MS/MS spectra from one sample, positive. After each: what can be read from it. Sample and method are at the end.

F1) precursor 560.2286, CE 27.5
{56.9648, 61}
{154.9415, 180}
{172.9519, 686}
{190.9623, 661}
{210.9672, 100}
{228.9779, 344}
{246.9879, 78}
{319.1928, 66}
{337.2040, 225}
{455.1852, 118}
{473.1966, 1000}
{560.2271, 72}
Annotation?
No annotation.

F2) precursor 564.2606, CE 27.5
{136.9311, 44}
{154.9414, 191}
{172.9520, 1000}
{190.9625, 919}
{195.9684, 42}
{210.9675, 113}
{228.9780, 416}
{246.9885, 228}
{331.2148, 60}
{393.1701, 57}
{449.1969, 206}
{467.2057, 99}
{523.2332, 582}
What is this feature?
No confident match or formula.

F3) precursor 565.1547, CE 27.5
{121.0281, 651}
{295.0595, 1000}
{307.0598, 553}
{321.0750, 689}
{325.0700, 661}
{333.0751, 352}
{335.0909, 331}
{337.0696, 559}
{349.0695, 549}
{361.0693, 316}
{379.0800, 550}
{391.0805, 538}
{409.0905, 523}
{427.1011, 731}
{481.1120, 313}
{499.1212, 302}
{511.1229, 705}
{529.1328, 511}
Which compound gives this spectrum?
[M+H]+, C26H28O14, O=c1cc(-c2ccc(O)cc2)oc2c(C3OC(CO)C(O)C(O)C3O)c(O)c(C3OCC(O)C(O)C3O)c(O)c12, Isoschaftoside [level 2] Could also be Schaftoside (O=c1cc(-c2ccc(O)cc2)oc2c(C3OCC(O)C(O)C3O)c(O)c(C3OC(CO)C(O)C(O)C3O)c(O)c12). (Flavonoids).
Peak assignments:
529.1328 C26H25O12+ loss of 2 H2O
511.1229 C26H23O11+ loss of 3 H2O
499.1212 C25H23O11+ loss of CH6O3
481.1120 C25H21O10+ loss of CH8O4
427.1011 C22H19O9+
337.0696 C19H13O6+
335.0909 C20H15O5+
325.0700 C18H13O6+
321.0750 C19H13O5+
307.0598 C18H11O5+
295.0595 C17H11O5+
121.0281 C7H5O2+

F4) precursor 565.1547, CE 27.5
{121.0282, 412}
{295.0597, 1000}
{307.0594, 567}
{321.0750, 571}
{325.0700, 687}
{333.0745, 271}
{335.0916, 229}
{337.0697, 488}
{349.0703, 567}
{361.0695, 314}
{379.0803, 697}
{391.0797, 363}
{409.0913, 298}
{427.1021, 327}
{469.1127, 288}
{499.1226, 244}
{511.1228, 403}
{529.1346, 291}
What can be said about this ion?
Neutral formula C26H28O14 ([M+H]+); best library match Isoschaftoside, SMILES O=c1cc(-c2ccc(O)cc2)oc2c(C3OC(CO)C(O)C(O)C3O)c(O)c(C3OCC(O)C(O)C3O)c(O)c12. Alternative with the same formula: Schaftoside (O=c1cc(-c2ccc(O)cc2)oc2c(C3OCC(O)C(O)C3O)c(O)c(C3OC(CO)C(O)C(O)C3O)c(O)c12).
Peak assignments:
529.1346 C26H25O12+ loss of 2 H2O
511.1228 C26H23O11+ loss of 3 H2O
499.1226 C25H23O11+ loss of CH6O3
469.1127 C24H21O10+ loss of C2H8O4
427.1021 C22H19O9+
337.0697 C19H13O6+
335.0916 C20H15O5+
325.0700 C18H13O6+
321.0750 C19H13O5+
307.0594 C18H11O5+
295.0597 C17H11O5+
121.0282 C7H5O2+

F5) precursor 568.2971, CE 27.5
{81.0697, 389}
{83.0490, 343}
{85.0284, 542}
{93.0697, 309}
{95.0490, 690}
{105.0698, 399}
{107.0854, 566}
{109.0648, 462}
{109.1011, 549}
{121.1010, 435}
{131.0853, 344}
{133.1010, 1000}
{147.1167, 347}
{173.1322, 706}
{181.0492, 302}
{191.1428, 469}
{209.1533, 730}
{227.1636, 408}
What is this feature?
Ion formula C25H46NO13+; adduct and structure open. Estimated probability 1.00.
Peak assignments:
227.1636 C13H23O3+
209.1533 C13H21O2+
191.1428 C13H19O+
181.0492 C9H9O4+
173.1322 C13H17+
147.1167 C11H15+
133.1010 C10H13+
131.0853 C10H11+
121.1010 C9H13+
109.1011 C8H13+
109.0648 C7H9O+
107.0854 C8H11+
105.0698 C8H9+
95.0490 C6H7O+
93.0697 C7H9+
85.0284 C4H5O2+
83.0490 C5H7O+
81.0697 C6H9+

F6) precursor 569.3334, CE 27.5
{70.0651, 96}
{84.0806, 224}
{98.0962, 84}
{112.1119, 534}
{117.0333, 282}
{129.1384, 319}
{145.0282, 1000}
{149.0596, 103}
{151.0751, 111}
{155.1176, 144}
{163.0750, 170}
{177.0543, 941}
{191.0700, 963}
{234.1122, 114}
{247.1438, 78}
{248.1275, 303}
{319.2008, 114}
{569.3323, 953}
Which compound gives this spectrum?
C31H45N4O6+; most likely C31H44N4O6 as [M+H]+. No structure assigned. Likely class: Cinnamic acids and derivatives. Estimated probability 0.93.
Peak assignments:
569.3323 C31H45N4O6+ (precursor)
319.2008 C18H27N2O3+
248.1275 C14H18NO3+
247.1438 C14H19N2O2+
234.1122 C13H16NO3+
191.0700 C11H11O3+
177.0543 C10H9O3+
163.0750 C10H11O2+
155.1176 C8H15N2O+
151.0751 C9H11O2+
149.0596 C9H9O2+
145.0282 C9H5O2+
129.1384 C7H17N2+
117.0333 C8H5O+
112.1119 C7H14N+
98.0962 C6H12N+
84.0806 C5H10N+
70.0651 C4H8N+
Possible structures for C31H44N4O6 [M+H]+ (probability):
COc1cc(C=CC(=O)N(CCCN)CCCCNCCCNC(=O)C=Cc2ccc(OC)c(OC)c2)ccc1O (in silico): 6%
COc1cc(C=CC(=O)N(CCCN)CCCCN(CCCN)C(=O)C=Cc2ccc(OC)c(OC)c2)ccc1O (in silico): 5%
none of these: 89%

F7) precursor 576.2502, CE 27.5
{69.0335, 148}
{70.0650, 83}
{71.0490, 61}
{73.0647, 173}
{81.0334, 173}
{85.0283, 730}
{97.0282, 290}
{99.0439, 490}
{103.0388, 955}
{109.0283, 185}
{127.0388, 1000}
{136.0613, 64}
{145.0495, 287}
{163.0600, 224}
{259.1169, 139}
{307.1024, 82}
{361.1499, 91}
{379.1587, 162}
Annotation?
C22H42NO16+; most likely C22H38O16 as [M+NH4]+. No structure assigned. Estimated probability 0.98.
Peak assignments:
379.1587 C16H27O10+
307.1024 C12H19O9+
259.1169 C12H19O6+
163.0600 C6H11O5+
145.0495 C6H9O4+
127.0388 C6H7O3+
109.0283 C6H5O2+
103.0388 C4H7O3+
99.0439 C5H7O2+
97.0282 C5H5O2+
85.0283 C4H5O2+
81.0334 C5H5O+
73.0647 C4H9O+
71.0490 C4H7O+
69.0335 C4H5O+

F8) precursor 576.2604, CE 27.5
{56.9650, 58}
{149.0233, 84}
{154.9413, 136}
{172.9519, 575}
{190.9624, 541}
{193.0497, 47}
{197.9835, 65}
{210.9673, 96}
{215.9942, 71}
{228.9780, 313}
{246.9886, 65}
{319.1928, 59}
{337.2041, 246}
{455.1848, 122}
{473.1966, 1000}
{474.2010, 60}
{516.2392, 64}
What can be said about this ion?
Unknown.

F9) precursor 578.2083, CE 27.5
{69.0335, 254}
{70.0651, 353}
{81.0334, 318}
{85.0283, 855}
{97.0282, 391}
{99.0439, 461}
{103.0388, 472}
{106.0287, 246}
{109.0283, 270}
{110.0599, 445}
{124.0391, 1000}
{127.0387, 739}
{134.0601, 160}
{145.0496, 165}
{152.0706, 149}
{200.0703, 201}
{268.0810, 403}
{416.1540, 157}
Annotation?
Ion formula C24H36NO15+; adduct and structure open. Estimated probability 0.99.
Peak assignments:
416.1540 C18H26NO10+
268.0810 C12H14NO6+
200.0703 C12H10NO2+
152.0706 C8H10NO2+
145.0496 C6H9O4+
134.0601 C8H8NO+
127.0387 C6H7O3+
124.0391 C6H6NO2+
110.0599 C6H8NO+
109.0283 C6H5O2+
106.0287 C6H4NO+
103.0388 C4H7O3+
99.0439 C5H7O2+
97.0282 C5H5O2+
85.0283 C4H5O2+
81.0334 C5H5O+
70.0651 C4H8N+
69.0335 C4H5O+

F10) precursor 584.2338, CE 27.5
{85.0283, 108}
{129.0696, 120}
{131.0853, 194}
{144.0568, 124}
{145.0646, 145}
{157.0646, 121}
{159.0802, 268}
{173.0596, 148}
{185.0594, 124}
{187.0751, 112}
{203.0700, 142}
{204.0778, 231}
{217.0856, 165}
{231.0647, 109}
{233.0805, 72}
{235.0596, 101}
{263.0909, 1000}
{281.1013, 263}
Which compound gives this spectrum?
C27H38NO13+; most likely C27H34O13 as [M+NH4]+. No structure assigned. Likely class: Lignan glycosides. Estimated probability 1.00.
Peak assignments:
281.1013 C14H17O6+
263.0909 C14H15O5+
235.0596 C12H11O5+
233.0805 C13H13O4+
231.0647 C13H11O4+
217.0856 C13H13O3+
204.0778 C12H12O3+•
203.0700 C12H11O3+
187.0751 C12H11O2+
185.0594 C12H9O2+
173.0596 C11H9O2+
159.0802 C11H11O+
157.0646 C11H9O+
145.0646 C10H9O+
144.0568 C10H8O+•
131.0853 C10H11+
129.0696 C10H9+
85.0283 C4H5O2+

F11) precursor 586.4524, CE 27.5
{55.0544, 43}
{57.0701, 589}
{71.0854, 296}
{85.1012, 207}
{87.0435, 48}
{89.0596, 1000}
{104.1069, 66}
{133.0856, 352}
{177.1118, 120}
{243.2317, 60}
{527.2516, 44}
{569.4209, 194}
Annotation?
Ion formula C29H64NO10+; adduct and structure open. Likely class: Organooxygen compounds. Estimated probability 1.00.
Peak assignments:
243.2317 C15H31O2+
177.1118 C8H17O4+
133.0856 C6H13O3+
89.0596 C4H9O2+
87.0435 C4H7O2+
85.1012 C6H13+
71.0854 C5H11+
57.0701 C4H9+
55.0544 C4H7+

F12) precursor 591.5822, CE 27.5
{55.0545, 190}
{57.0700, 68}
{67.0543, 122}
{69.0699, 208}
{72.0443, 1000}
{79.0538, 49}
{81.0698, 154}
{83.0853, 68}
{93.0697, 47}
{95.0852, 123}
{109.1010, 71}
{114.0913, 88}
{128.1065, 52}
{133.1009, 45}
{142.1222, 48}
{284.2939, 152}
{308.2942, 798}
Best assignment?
Ion formula C38H75N2O2+; adduct and structure open. Estimated probability 0.92.
Peak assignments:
308.2942 C20H38NO+
284.2939 C18H38NO+
142.1222 C8H16NO+
133.1009 C10H13+
128.1065 C7H14NO+
114.0913 C6H12NO+
109.1010 C8H13+
95.0852 C7H11+
93.0697 C7H9+
83.0853 C6H11+
81.0698 C6H9+
79.0538 C6H7+
72.0443 C3H6NO+
69.0699 C5H9+
67.0543 C5H7+
57.0700 C4H9+
55.0545 C4H7+

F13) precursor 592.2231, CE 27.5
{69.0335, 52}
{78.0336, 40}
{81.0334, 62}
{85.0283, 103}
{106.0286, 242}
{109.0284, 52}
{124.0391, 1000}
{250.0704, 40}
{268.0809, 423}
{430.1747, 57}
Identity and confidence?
The ion is best explained as C25H38NO15+.
Peak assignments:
268.0809 C12H14NO6+
250.0704 C12H12NO5+
109.0284 C6H5O2+
85.0283 C4H5O2+
81.0334 C5H5O+
69.0335 C4H5O+

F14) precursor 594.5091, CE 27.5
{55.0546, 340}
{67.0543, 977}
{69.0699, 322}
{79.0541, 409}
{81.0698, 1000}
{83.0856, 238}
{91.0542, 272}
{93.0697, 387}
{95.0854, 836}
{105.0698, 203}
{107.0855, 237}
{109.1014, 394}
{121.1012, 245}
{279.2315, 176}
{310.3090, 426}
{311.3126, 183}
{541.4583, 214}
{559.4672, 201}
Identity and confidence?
Ion formula C36H68NO5+; adduct and structure open. Estimated probability 0.97.
Peak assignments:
310.3090 C20H40NO+
279.2315 C18H31O2+
121.1012 C9H13+
109.1014 C8H13+
107.0855 C8H11+
105.0698 C8H9+
95.0854 C7H11+
93.0697 C7H9+
91.0542 C7H7+
83.0856 C6H11+
81.0698 C6H9+
79.0541 C6H7+
69.0699 C5H9+
67.0543 C5H7+
55.0546 C4H7+

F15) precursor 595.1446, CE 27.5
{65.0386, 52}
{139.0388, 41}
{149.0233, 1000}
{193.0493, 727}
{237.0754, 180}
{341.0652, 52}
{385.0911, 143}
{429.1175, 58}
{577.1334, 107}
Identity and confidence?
Ion formula C30H27O13+; adduct and structure open. Estimated probability 0.99.
Peak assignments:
577.1334 C30H25O12+ loss of H2O
429.1175 C22H21O9+
385.0911 C20H17O8+
341.0652 C18H13O7+
237.0754 C12H13O5+
193.0493 C10H9O4+
149.0233 C8H5O3+
139.0388 C7H7O3+
65.0386 C5H5+

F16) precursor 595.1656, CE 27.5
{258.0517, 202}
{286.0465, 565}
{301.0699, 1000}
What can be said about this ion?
Ion formula C27H31O15+; adduct and structure open. Estimated probability 1.00.
Peak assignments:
301.0699 C16H13O6+
286.0465 C15H10O6+•
258.0517 C14H10O5+•

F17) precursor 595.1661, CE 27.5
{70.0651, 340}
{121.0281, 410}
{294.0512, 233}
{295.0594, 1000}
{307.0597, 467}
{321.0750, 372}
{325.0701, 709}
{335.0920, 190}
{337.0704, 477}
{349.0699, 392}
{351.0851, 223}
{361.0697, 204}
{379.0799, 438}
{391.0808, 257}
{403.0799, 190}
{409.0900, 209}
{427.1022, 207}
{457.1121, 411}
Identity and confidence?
Level 2: Vicenin 2 | C27H30O15 | [M+H]+ | O=c1cc(-c2ccc(O)cc2)oc2c(C3OC(CO)C(O)C(O)C3O)c(O)c(C3OC(CO)C(O)C(O)C3O)c(O)c12 The isomer 5,7-dihydroxy-3-(4-hydroxyphenyl)-6,8-bis[3,4,5-trihydroxy-6-(hydroxymethyl)oxan-2-yl]chromen-4-one (O=c1c(-c2ccc(O)cc2)coc2c(C3OC(CO)C(O)C(O)C3O)c(O)c(C3OC(CO)C(O)C(O)C3O)c(O)c12) fits about as well.
Peak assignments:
457.1121 C23H21O10+
427.1022 C22H19O9+
351.0851 C20H15O6+
337.0704 C19H13O6+
335.0920 C20H15O5+
325.0701 C18H13O6+
321.0750 C19H13O5+
307.0597 C18H11O5+
295.0594 C17H11O5+
294.0512 C17H10O5+•
121.0281 C7H5O2+

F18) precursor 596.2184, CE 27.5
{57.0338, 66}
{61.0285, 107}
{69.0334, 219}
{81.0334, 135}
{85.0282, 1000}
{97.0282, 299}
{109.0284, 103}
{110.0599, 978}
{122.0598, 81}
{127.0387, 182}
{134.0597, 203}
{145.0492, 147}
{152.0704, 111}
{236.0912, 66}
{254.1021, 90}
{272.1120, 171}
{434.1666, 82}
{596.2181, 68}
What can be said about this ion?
Ion formula C24H38NO16+; adduct and structure open. Estimated probability 1.00.
Peak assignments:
596.2181 C24H38NO16+ (precursor)
434.1666 C18H28NO11+
272.1120 C12H18NO6+
254.1021 C12H16NO5+
236.0912 C12H14NO4+
152.0704 C8H10NO2+
145.0492 C6H9O4+
134.0597 C8H8NO+
127.0387 C6H7O3+
122.0598 C7H8NO+
110.0599 C6H8NO+
109.0284 C6H5O2+
97.0282 C5H5O2+
85.0282 C4H5O2+
81.0334 C5H5O+
69.0334 C4H5O+
61.0285 C2H5O2+
57.0338 C3H5O+

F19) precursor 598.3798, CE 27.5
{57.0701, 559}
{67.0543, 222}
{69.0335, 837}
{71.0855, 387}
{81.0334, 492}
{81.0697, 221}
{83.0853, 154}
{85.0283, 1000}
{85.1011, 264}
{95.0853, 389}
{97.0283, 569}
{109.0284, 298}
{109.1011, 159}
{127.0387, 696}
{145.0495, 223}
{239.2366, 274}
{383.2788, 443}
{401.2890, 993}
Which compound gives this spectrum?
Ion formula C28H56NO12+; adduct and structure open. Estimated probability 1.00.
Peak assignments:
401.2890 C22H41O6+
239.2366 C16H31O+
145.0495 C6H9O4+
127.0387 C6H7O3+
109.1011 C8H13+
109.0284 C6H5O2+
97.0283 C5H5O2+
95.0853 C7H11+
85.1011 C6H13+
85.0283 C4H5O2+
83.0853 C6H11+
81.0697 C6H9+
81.0334 C5H5O+
71.0855 C5H11+
69.0335 C4H5O+
67.0543 C5H7+
57.0701 C4H9+

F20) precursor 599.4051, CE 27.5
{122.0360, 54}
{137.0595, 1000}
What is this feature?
Ion formula C35H55N2O6+; adduct and structure open. Estimated probability 0.97.
Peak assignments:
137.0595 C8H9O2+

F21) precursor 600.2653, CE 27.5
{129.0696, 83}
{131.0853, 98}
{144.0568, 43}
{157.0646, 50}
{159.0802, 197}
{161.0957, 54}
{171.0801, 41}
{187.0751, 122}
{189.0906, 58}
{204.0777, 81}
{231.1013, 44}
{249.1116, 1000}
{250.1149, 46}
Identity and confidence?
C28H42NO13+; most likely C28H38O13 as [M+NH4]+. No structure assigned. Likely class: Lignan glycosides. Estimated probability 0.99.
Peak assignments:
249.1116 C14H17O4+
231.1013 C14H15O3+
189.0906 C12H13O2+
187.0751 C12H11O2+
171.0801 C12H11O+
161.0957 C11H13O+
159.0802 C11H11O+
157.0646 C11H9O+
131.0853 C10H11+
129.0696 C10H9+
Possible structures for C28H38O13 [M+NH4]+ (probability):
Lyoniresinol 9'-glucoside, COc1cc(C2c3c(cc(OC)c(O)c3OC)CC(CO)C2COC2OC(CO)C(O)C(O)C2O)cc(OC)c1O: 26%
Lyoniresinol 9-glucoside, COc1cc(C2c3c(cc(OC)c(O)c3OC)CC(COC3OC(CO)C(O)C(O)C3O)C2CO)cc(OC)c1O: 7%
none of these: 67%

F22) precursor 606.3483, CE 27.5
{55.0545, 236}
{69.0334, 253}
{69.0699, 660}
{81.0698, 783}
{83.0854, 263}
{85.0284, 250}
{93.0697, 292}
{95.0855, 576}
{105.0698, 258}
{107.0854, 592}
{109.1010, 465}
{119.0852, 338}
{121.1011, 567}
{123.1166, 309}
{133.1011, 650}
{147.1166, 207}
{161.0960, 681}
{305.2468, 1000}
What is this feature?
C29H52NO12+; most likely C29H48O12 as [M+NH4]+. No structure assigned. Estimated probability 0.94.
Peak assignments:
305.2468 C20H33O2+
161.0960 C11H13O+
147.1166 C11H15+
133.1011 C10H13+
123.1166 C9H15+
121.1011 C9H13+
119.0852 C9H11+
109.1010 C8H13+
107.0854 C8H11+
105.0698 C8H9+
95.0855 C7H11+
93.0697 C7H9+
85.0284 C4H5O2+
83.0854 C6H11+
81.0698 C6H9+
69.0699 C5H9+
69.0334 C4H5O+
55.0545 C4H7+

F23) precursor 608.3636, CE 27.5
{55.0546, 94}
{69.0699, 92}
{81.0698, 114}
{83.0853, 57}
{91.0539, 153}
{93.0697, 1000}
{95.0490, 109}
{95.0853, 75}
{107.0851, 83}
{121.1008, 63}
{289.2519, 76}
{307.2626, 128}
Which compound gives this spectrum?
C29H54NO12+; most likely C29H50O12 as [M+NH4]+. No structure assigned. Estimated probability 0.94.
Peak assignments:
307.2626 C20H35O2+
289.2519 C20H33O+
121.1008 C9H13+
107.0851 C8H11+
95.0853 C7H11+
95.0490 C6H7O+
93.0697 C7H9+
91.0539 C7H7+
83.0853 C6H11+
81.0698 C6H9+
69.0699 C5H9+
55.0546 C4H7+

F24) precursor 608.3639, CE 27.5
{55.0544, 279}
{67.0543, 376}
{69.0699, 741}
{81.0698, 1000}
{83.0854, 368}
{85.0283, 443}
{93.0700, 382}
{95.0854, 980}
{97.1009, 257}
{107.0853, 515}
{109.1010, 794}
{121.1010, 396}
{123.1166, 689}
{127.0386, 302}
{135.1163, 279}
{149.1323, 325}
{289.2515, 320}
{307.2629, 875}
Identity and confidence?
C29H54NO12+; most likely C29H50O12 as [M+NH4]+. No structure assigned. Estimated probability 0.96.
Peak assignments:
307.2629 C20H35O2+
289.2515 C20H33O+
149.1323 C11H17+
135.1163 C10H15+
127.0386 C6H7O3+
123.1166 C9H15+
121.1010 C9H13+
109.1010 C8H13+
107.0853 C8H11+
97.1009 C7H13+
95.0854 C7H11+
93.0700 C7H9+
85.0283 C4H5O2+
83.0854 C6H11+
81.0698 C6H9+
69.0699 C5H9+
67.0543 C5H7+
55.0544 C4H7+

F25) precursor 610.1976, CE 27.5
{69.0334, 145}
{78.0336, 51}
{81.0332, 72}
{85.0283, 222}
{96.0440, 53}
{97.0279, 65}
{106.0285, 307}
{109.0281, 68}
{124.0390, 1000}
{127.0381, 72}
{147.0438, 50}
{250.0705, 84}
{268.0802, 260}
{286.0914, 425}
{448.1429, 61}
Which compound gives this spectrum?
Ion formula C24H36NO17+; adduct and structure open. Estimated probability 1.00.
Peak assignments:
448.1429 C18H26NO12+
286.0914 C12H16NO7+
268.0802 C12H14NO6+
250.0705 C12H12NO5+
147.0438 C9H7O2+
127.0381 C6H7O3+
124.0390 C6H6NO2+
109.0281 C6H5O2+
106.0285 C6H4NO+
97.0279 C5H5O2+
96.0440 C5H6NO+
85.0283 C4H5O2+
81.0332 C5H5O+
78.0336 C5H4N+
69.0334 C4H5O+

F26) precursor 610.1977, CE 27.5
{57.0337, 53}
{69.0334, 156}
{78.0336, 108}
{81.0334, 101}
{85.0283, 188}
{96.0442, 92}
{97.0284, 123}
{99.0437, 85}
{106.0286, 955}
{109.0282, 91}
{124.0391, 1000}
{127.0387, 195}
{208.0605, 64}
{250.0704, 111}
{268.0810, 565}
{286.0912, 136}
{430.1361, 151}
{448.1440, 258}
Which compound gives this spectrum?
Ion formula C24H36NO17+; adduct and structure open. Likely class: Organooxygen compounds. Estimated probability 1.00.
Peak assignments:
448.1440 C18H26NO12+
286.0912 C12H16NO7+
268.0810 C12H14NO6+
250.0704 C12H12NO5+
208.0605 C10H10NO4+
127.0387 C6H7O3+
124.0391 C6H6NO2+
109.0282 C6H5O2+
106.0286 C6H4NO+
99.0437 C5H7O2+
97.0284 C5H5O2+
96.0442 C5H6NO+
85.0283 C4H5O2+
81.0334 C5H5O+
78.0336 C5H4N+
69.0334 C4H5O+
57.0337 C3H5O+

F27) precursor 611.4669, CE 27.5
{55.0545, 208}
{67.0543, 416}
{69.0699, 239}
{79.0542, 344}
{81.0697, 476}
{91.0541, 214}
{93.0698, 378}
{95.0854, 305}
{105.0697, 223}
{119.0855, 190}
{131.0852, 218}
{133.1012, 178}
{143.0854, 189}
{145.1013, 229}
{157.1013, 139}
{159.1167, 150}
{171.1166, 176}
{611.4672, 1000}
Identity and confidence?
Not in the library, but it fragments like DG 36:6 offset by -2.0157 = -H2. (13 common, 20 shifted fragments) Likely C39H62O5, observed as [M+H]+. Likely change: two fewer hydrogens (one more ring or double bond). The link is tentative.
Peak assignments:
611.4672 C39H63O5+ (precursor)
171.1166 C13H15+
159.1167 C12H15+
157.1013 C12H13+
145.1013 C11H13+
143.0854 C11H11+
133.1012 C10H13+
131.0852 C10H11+
119.0855 C9H11+
105.0697 C8H9+
95.0854 C7H11+
93.0698 C7H9+
91.0541 C7H7+
81.0697 C6H9+
79.0542 C6H7+
69.0699 C5H9+
67.0543 C5H7+
55.0545 C4H7+

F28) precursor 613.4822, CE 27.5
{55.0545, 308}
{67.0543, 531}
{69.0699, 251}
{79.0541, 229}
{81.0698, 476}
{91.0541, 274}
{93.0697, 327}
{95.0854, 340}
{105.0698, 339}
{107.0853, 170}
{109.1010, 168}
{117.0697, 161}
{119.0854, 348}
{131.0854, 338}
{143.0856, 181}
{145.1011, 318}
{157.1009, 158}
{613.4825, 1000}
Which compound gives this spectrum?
C39H65O5+; most likely C39H64O5 as [M+H]+. No structure assigned. Likely class: Glycerolipids. Estimated probability 0.96.
Peak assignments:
613.4825 C39H65O5+ (precursor)
157.1009 C12H13+
145.1011 C11H13+
143.0856 C11H11+
131.0854 C10H11+
119.0854 C9H11+
117.0697 C9H9+
109.1010 C8H13+
107.0853 C8H11+
105.0698 C8H9+
95.0854 C7H11+
93.0697 C7H9+
91.0541 C7H7+
81.0698 C6H9+
79.0541 C6H7+
69.0699 C5H9+
67.0543 C5H7+
55.0545 C4H7+

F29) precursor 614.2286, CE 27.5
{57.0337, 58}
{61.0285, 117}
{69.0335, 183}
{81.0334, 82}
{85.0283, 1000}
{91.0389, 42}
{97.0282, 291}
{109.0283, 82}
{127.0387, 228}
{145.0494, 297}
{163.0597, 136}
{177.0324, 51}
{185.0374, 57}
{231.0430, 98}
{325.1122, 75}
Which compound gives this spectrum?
Ion formula C24H40NO17+; adduct and structure open. Estimated probability 1.00.
Peak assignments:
325.1122 C12H21O10+
163.0597 C6H11O5+
145.0494 C6H9O4+
127.0387 C6H7O3+
109.0283 C6H5O2+
97.0282 C5H5O2+
91.0389 C3H7O3+
85.0283 C4H5O2+
81.0334 C5H5O+
69.0335 C4H5O+
61.0285 C2H5O2+
57.0337 C3H5O+

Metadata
Organism listed for the study: Triticum aestivum
MS platform: Q Exactive
Data set: Reference metabolome of Triticum aestivum, several tissues, redundant spectra removed
